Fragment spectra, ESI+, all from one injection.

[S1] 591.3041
{"ms2": {"70.066": [21, "C4H8N+"], "74.060": [15, "C3H8NO+"], "86.097": [38, "C5H12N+"], "116.071": [99, "C5H10NO2+"], "120.081": [66, "C8H10N+"], "126.022": 33, "130.065": [28, "C9H8N+"], "170.082": [16, "C8H12NO3+"], "188.092": [100, "C8H14NO4+"], "215.103": [32, "C9H15N2O4+"], "222.113": [21, "C12H16NO3+"], "263.139": [71, "C14H19N2O3+"], "301.176": [79, "C14H25N2O5+"], "329.171": [44, "C15H25N2O6+"]}}
Identity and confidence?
Ion C29H43N4O9+, likely [M+H]+ of C29H42N4O9; structure open. Likely class: Carboxylic acids and derivatives. tR 182 s.

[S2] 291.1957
{"ms2": {"67.055": [39, "C5H7+"], "71.049": [43, "C4H7O+"], "81.070": [77, "C6H9+"], "91.054": [34, "C7H7+"], "93.070": [34, "C7H9+ (loss of C11H18O3)"], "95.086": [48, "C7H11+ (loss of C11H16O3)"], "99.044": [100, "C5H7O2+ (loss of C13H20O)"], "105.070": [34, "C8H9+ (loss of C10H18O3)"], "107.086": [31, "C8H11+ (loss of C10H16O3)"], "109.065": [45, "C7H9O+ (loss of C11H18O2)"], "123.081": [38, "C8H11O+ (loss of C10H16O2)"], "246.113": 92, "273.185": [38, "C18H25O2+ (loss of H2O)"], "291.195": [61, "C18H27O3+ (precursor)"]}}
Which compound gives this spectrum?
Ion formula C18H27O3+; adduct and structure open. tR 182 s.

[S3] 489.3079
{"ms2": {"70.066": [5, "C4H8N+"], "86.097": [100, "C5H12N+"], "87.100": 5, "116.071": [45, "C5H10NO2+"], "120.081": [44, "C8H10N+"], "229.155": [28, "C11H21N2O3+"], "233.165": [77, "C14H21N2O+"], "234.169": 11, "243.077": [4, "C13H11N2O3+"], "261.160": [61, "C15H21N2O2+"], "262.164": 11, "374.244": [5, "C21H32N3O3+ (loss of C5H9NO2)"]}}
Identity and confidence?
Ion C26H41N4O5+, likely [M+H]+ of C26H40N4O5; structure open. Likely class: Polypeptides. tR 182 s.
Chance of each structure for C26H40N4O5 [M+H]+: 0.09 CCC(C)C(N)C(=O)NC(Cc1ccccc1)C(=O)NC(C(=O)N1CCCC1C(=O)O)C(C)CC (in silico); 0.03 CCC(C)C(N)C(=O)NC(Cc1ccccc1)C(=O)NC(CC(C)C)C(=O)N1CCCC1C(=O)O (in silico); 0.03 CCC(C)C(NC(=O)C(Cc1ccccc1)NC(=O)C(N)CC(C)C)C(=O)N1CCCC1C(=O)O (in silico); 0.85 none of these

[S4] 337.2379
{"ms2": {"81.070": [27, "C6H9+"], "93.070": [18, "C7H9+"], "95.086": [30, "C7H11+"], "105.070": [17, "C8H9+"], "107.086": [25, "C8H11+"], "109.101": [34, "C8H13+"], "111.081": [100, "C7H11O+"], "121.101": 22, "123.081": [16, "C8H11O+"], "123.117": [28, "C9H15+"], "133.101": [18, "C10H13+"], "137.096": [22, "C9H13O+"], "177.055": [18, "C10H9O3+ (loss of C10H24O)"], "221.154": [19, "C14H21O2+ (loss of C6H12O2)"]}}
Best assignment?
Ion formula C20H33O4+; adduct and structure open. tR 182 s.

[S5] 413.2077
{"ms2": {"72.081": 6, "145.029": [24, "C9H5O2+"], "147.044": 10, "177.055": [100, "C10H9O3+"], "178.058": 12, "220.134": [11, "C13H18NO2+ (loss of C10H11NO3)"], "237.160": [30, "C13H21N2O2+ (loss of C10H8O3)"], "238.164": 4, "267.171": 6}}
Which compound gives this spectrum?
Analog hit: Diferuloyl putrescine | COc1cc(C=CC(=O)NCCCCNC(=O)C=Cc2ccc(O)c(OC)c2)ccc1O | [M+H]+ | delta -27.9949 | -CO. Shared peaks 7, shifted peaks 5. So [M+H]+ of C23H28N2O5. The link is tentative. tR 184 s.

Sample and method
Organism or sample type: Mus musculus
MS platform: Q Exactive
Preparation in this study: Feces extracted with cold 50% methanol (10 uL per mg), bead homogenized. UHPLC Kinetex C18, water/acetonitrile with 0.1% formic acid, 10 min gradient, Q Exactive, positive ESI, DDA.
Method: C18 positive mode DDA Q Exactive
Material: feces
Dataset: Maternal Infant Mouse Antibiotics
Keywords: antibiotics, milk
